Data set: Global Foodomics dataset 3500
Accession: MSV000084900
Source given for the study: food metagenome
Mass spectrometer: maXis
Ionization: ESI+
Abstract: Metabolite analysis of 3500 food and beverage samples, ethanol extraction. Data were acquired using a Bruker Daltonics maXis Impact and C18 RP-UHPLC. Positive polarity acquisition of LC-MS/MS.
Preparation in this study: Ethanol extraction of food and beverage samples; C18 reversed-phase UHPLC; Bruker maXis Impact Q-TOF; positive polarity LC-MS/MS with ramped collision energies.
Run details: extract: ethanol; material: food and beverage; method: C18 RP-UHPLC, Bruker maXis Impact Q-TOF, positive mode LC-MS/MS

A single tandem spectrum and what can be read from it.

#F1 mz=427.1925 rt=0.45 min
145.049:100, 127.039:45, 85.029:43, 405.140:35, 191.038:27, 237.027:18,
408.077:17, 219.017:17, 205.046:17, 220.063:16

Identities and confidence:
F1 (427.1925): Ion C16H31N2O11+, likely [M+NH4]+ of C16H27NO11; structure open.
Possible structures for C16H27NO11 [M+NH4]+ (probability): Linustatin, CC(C)(C#N)OC1OC(COC2OC(CO)C(O)C(O)C2O)C(O)C(O)C1O: 26% | CC(C)(C#N)OC1OC(CO)C(O)C(O)C1OC1OC(CO)C(O)C(O)C1O: 3% | none of these: 71%
